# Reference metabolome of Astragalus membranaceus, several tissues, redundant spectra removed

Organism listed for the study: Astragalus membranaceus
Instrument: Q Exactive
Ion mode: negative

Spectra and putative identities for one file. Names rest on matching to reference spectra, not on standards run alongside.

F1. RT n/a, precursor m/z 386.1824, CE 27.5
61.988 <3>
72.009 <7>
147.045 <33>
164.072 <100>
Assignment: Formula C18H29NO8 ([M-H]-), rings plus double bonds: 5. No structure assigned.
Fragment ions: 164.072 = C9H10NO2- | 147.045 = C9H7O2- | 72.009 = C2H2NO2-

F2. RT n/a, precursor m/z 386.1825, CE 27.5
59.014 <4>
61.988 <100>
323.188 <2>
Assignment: Composition C18H28NO8-; not identified further.

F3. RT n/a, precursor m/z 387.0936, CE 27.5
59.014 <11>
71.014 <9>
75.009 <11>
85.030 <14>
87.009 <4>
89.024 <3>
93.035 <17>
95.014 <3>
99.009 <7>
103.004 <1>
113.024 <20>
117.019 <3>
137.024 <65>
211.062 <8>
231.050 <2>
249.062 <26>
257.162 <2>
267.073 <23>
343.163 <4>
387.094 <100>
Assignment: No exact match. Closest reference: 6-(3-benzoyloxy-2-hydroxypropoxy)-3,4,5-trihydroxyoxane-2-carboxylic acid, O=C(OCC(O)COC1OC(C(=O)O)C(O)C(O)C1O)c1ccccc1 ([M-H]- 371.0984), shifted by +15.9949 (+O). Formula C16H20O11, [M-H]-. Reads as an extra oxygen (hydroxylated or oxidized form). Treat the relationship as a lead only.
Fragment ions: 387.094 = C16H19O11- precursor | 249.062 = C9H13O8- | 137.024 = C7H5O3- | 117.019 = C4H5O4- | 113.024 = C5H5O3- | 103.004 = C3H3O4- | 99.009 = C4H3O3- | 95.014 = C5H3O2- | 93.035 = C6H5O- | 89.024 = C3H5O3- | 87.009 = C3H3O3- | 85.030 = C4H5O2- | 75.009 = C2H3O3- | 71.014 = C3H3O2- | 59.014 = C2H3O2-

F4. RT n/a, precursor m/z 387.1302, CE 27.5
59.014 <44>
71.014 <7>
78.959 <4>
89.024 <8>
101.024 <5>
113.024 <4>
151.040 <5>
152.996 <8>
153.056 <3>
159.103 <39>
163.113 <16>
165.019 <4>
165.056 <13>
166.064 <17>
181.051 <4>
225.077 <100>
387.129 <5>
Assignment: Ion C17H23O10-, likely [M-H]- of C17H24O10; structure open.
Fragment ions: 387.129 = C17H23O10- precursor | 225.077 = C11H13O5- | 166.064 = C9H10O3-• | 165.056 = C9H9O3- | 165.019 = C8H5O4- | 163.113 = C11H15O- | 159.103 = C8H15O3- | 151.040 = C8H7O3- | 101.024 = C4H5O3- | 89.024 = C3H5O3- | 71.014 = C3H3O2- | 59.014 = C2H3O2-

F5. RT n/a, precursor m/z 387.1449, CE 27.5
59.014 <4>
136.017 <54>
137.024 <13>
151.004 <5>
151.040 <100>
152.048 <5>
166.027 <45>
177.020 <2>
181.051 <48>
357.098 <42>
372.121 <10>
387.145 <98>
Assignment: [M-H]- of C21H24O7: Medioresil, COc1cc(C2OCC3C(c4cc(OC)c(O)c(OC)c4)OCC23)ccc1O, or an isomer much like it.
Chance of each structure for C21H24O7 [M-H]-: Medioresil, COc1cc(C2OCC3C(c4cc(OC)c(O)c(OC)c4)OCC23)ccc1O (0.29) | none of these (0.71)
Fragment ions: 387.145 = C21H23O7- precursor | 372.121 = C20H20O7-• | 357.098 = C19H17O7- loss of C2H6 | 181.051 = C9H9O4- | 166.027 = C8H6O4-• | 151.040 = C8H7O3- | 137.024 = C7H5O3- | 136.017 = C7H4O3-•

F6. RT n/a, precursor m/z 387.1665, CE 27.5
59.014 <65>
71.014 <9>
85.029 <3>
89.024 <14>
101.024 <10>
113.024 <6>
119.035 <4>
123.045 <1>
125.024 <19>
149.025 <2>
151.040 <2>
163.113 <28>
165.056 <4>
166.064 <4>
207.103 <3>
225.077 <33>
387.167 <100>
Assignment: Formula C18H28O9, ion [M-H]-. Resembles 12:4+3O fatty acyl hexoside (O=C(O)CC1CCC(=O)C1CC=CCCOC1OC(CO)C(O)C(O)C1O) but not peak for peak; possibly an isomer.
Fragment ions: 387.167 = C18H27O9- precursor | 207.103 = C12H15O3- | 163.113 = C11H15O- | 119.035 = C4H7O4- | 113.024 = C5H5O3- | 101.024 = C4H5O3- | 89.024 = C3H5O3- | 85.029 = C4H5O2- | 71.014 = C3H3O2- | 59.014 = C2H3O2-

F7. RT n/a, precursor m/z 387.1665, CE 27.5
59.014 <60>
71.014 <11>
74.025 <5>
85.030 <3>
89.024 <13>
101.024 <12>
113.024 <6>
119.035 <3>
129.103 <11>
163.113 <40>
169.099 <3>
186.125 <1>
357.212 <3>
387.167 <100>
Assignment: Ion C18H27O9-, likely [M-H]- of C18H28O9; structure open. Likely class: Fatty Acyls.
Chance of each structure for C18H28O9 [M-H]-: 12:4+3O fatty acyl hexoside, O=C(O)CC1CCC(=O)C1CC=CCCOC1OC(CO)C(O)C(O)C1O (0.30) | CC=CC(CC1C(=O)CCC1CC(=O)O)OC1OC(CO)C(O)C(O)C1O (0.07) | beta-Glucopyranosyl-11-hydroxyjasmonic acid, CC(C=CCC1C(=O)CCC1CC(=O)O)OC1OC(CO)C(O)C(O)C1O (0.05) | O=C(O)CC1CCC(=O)C1CC=CCCOC1C(CO)OC(O)C(O)C1O (0.04) | CCC=CCC1C(=O)CC(OC2OC(CO)C(O)C(O)C2O)C1CC(=O)O (0.04) | none of these (0.50)
Fragment ions: 387.167 = C18H27O9- precursor | 163.113 = C11H15O- | 119.035 = C4H7O4- | 113.024 = C5H5O3- | 101.024 = C4H5O3- | 89.024 = C3H5O3- | 85.030 = C4H5O2- | 71.014 = C3H3O2- | 59.014 = C2H3O2-

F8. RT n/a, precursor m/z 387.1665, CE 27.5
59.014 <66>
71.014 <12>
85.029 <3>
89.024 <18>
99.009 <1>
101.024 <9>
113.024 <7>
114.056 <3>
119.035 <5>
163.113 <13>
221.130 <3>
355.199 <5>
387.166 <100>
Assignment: Ion C18H27O9-, likely [M-H]- of C18H28O9; structure open. Likely class: Fatty Acyls.
Chance of each structure for C18H28O9 [M-H]-: 12:4+3O fatty acyl hexoside, O=C(O)CC1CCC(=O)C1CC=CCCOC1OC(CO)C(O)C(O)C1O (0.30) | CC=CC(CC1C(=O)CCC1CC(=O)O)OC1OC(CO)C(O)C(O)C1O (0.07) | beta-Glucopyranosyl-11-hydroxyjasmonic acid, CC(C=CCC1C(=O)CCC1CC(=O)O)OC1OC(CO)C(O)C(O)C1O (0.05) | O=C(O)CC1CCC(=O)C1CC=CCCOC1C(CO)OC(O)C(O)C1O (0.04) | CCC=CCC1C(=O)CC(OC2OC(CO)C(O)C(O)C2O)C1CC(=O)O (0.04) | none of these (0.50)
Fragment ions: 387.166 = C18H27O9- precursor | 163.113 = C11H15O- | 119.035 = C4H7O4- | 113.024 = C5H5O3- | 101.024 = C4H5O3- | 89.024 = C3H5O3- | 85.029 = C4H5O2- | 71.014 = C3H3O2- | 59.014 = C2H3O2-

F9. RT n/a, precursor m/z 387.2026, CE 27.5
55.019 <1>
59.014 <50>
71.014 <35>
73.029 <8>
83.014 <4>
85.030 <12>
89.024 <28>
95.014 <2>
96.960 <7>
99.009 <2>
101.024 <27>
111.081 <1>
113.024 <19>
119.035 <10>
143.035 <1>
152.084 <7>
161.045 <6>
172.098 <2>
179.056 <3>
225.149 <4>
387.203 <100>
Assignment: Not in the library, but it fragments like 2-(6-hydroxy-2,6-dimethylocta-2,7-dienoxy)-6-(hydroxymethyl)oxane-3,4,5-triol (C=CC(C)(O)CCC=C(C)COC1OC(CO)C(O)C(O)C1O) offset by +56.0262 = +C3H4O. Ion C19H31O8-, neutral C19H32O8.
Fragment ions: 387.203 = C19H31O8- precursor | 161.045 = C6H9O5- | 143.035 = C6H7O4- | 119.035 = C4H7O4- | 113.024 = C5H5O3- | 101.024 = C4H5O3- | 99.009 = C4H3O3- | 95.014 = C5H3O2- | 89.024 = C3H5O3- | 85.030 = C4H5O2- | 83.014 = C4H3O2- | 73.029 = C3H5O2- | 71.014 = C3H3O2- | 59.014 = C2H3O2- | 55.019 = C3H3O-

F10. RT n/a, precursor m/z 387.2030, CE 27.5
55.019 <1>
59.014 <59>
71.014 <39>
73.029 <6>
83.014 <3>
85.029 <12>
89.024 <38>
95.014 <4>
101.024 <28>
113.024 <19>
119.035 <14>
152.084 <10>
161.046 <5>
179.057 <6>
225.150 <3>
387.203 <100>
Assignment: Ion C19H31O8-, likely [M-H]- of C19H32O8; structure open.
Fragment ions: 387.203 = C19H31O8- precursor | 225.150 = C13H21O3- | 179.057 = C6H11O6- | 161.046 = C6H9O5- | 152.084 = C9H12O2-• | 119.035 = C4H7O4- | 113.024 = C5H5O3- | 101.024 = C4H5O3- | 95.014 = C5H3O2- | 89.024 = C3H5O3- | 85.029 = C4H5O2- | 83.014 = C4H3O2- | 73.029 = C3H5O2- | 71.014 = C3H3O2- | 59.014 = C2H3O2-

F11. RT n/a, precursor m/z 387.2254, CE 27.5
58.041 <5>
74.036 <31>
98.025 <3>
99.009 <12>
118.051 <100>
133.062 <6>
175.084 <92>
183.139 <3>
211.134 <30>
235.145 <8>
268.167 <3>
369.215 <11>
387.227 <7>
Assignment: Composition C17H31N4O6-; not identified further.
Fragment ions: 387.227 = C17H31N4O6- precursor | 369.215 = C17H29N4O5- loss of H2O | 235.145 = C13H19N2O2- | 211.134 = C12H19O3- | 175.084 = C5H11N4O3- | 133.062 = C4H9N2O3- | 118.051 = C4H8NO3- | 99.009 = C4H3O3-

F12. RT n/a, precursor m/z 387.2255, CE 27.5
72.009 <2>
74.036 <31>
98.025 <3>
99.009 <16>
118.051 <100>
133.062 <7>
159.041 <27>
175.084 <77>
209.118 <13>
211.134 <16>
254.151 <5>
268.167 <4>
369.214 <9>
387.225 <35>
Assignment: Ion C17H31N4O6-, likely [M-H]- of C17H32N4O6; structure open.
Fragment ions: 387.225 = C17H31N4O6- precursor | 268.167 = C13H22N3O3- | 254.151 = C12H20N3O3- | 211.134 = C12H19O3- | 209.118 = C12H17O3- | 175.084 = C5H11N4O3- | 159.041 = C5H7N2O4- | 133.062 = C4H9N2O3- | 118.051 = C4H8NO3- | 99.009 = C4H3O3-

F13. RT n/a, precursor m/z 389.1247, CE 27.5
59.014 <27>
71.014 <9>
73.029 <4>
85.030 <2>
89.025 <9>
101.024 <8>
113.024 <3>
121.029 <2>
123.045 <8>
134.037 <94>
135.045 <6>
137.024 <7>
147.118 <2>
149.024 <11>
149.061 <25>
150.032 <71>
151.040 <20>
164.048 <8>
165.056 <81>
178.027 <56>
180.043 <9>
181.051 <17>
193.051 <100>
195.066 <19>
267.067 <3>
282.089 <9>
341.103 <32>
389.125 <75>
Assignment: Level 3: related to the [M-H]- ion of 3-methoxy-4-[2-methoxy-4-(1,2,3-trihydroxypropyl)phenoxy]benzoic acid, COc1cc(C(=O)O)ccc1Oc1ccc(C(O)C(O)CO)cc1OC, with +C2H2 (+26.0157 Da). Ion C20H21O8-, neutral C20H22O8. Treat the relationship as a lead only.
Fragment ions: 389.125 = C20H21O8- precursor | 341.103 = C19H17O6- loss of CH4O2 | 195.066 = C10H11O4- | 193.051 = C10H9O4- | 181.051 = C9H9O4- | 178.027 = C9H6O4-• | 165.056 = C9H9O3- | 151.040 = C8H7O3- | 150.032 = C8H6O3-• | 149.061 = C9H9O2- | 149.024 = C8H5O3- | 135.045 = C8H7O2- | 134.037 = C8H6O2-• | 123.045 = C7H7O2- | 121.029 = C7H5O2-

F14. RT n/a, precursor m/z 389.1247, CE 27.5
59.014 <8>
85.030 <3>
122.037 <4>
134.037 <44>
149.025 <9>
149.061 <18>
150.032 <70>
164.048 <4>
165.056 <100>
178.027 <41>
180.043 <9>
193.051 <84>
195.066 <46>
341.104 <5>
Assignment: Level 3: related to the [M-H]- ion of 3-methoxy-4-[2-methoxy-4-(1,2,3-trihydroxypropyl)phenoxy]benzoic acid, COc1cc(C(=O)O)ccc1Oc1ccc(C(O)C(O)CO)cc1OC, with +C2H2 (+26.0157 Da). So [M-H]- of C20H22O8. Reads as C2H2 more (two carbons and a double bond). The link is tentative.
Fragment ions: 341.104 = C19H17O6- loss of CH4O2 | 195.066 = C10H11O4- | 193.051 = C10H9O4- | 178.027 = C9H6O4-• | 165.056 = C9H9O3- | 150.032 = C8H6O3-• | 149.061 = C9H9O2- | 149.025 = C8H5O3- | 134.037 = C8H6O2-•

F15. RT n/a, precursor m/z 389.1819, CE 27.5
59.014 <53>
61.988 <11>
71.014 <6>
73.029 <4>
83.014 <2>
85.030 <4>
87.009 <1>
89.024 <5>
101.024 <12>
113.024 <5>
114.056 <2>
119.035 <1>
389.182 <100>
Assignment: Composition C18H29O9-; not identified further.
Fragment ions: 389.182 = C18H29O9- precursor | 113.024 = C5H5O3- | 101.024 = C4H5O3- | 89.024 = C3H5O3- | 85.030 = C4H5O2- | 73.029 = C3H5O2- | 71.014 = C3H3O2- | 59.014 = C2H3O2-

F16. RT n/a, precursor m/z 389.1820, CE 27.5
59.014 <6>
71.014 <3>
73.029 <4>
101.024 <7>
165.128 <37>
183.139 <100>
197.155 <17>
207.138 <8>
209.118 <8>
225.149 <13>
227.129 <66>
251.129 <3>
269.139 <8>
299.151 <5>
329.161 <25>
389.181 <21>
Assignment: Composition C18H29O9-; not identified further.
Fragment ions: 389.181 = C18H29O9- precursor | 329.161 = C16H25O7- loss of C2H4O2 | 299.151 = C15H23O6- loss of C3H6O3 | 269.139 = C14H21O5- | 227.129 = C12H19O4- | 225.149 = C13H21O3- | 209.118 = C12H17O3- | 207.138 = C13H19O2- | 197.155 = C12H21O2- | 183.139 = C11H19O2- | 165.128 = C11H17O- | 101.024 = C4H5O3- | 59.014 = C2H3O2-

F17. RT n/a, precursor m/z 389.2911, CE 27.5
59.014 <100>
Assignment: Composition C21H41O6-; not identified further.
Fragment ions: 59.014 = C2H3O2-

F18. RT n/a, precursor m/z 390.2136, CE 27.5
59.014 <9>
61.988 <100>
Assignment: Composition C18H32NO8-; not identified further.
Fragment ions: 59.014 = C2H3O2-
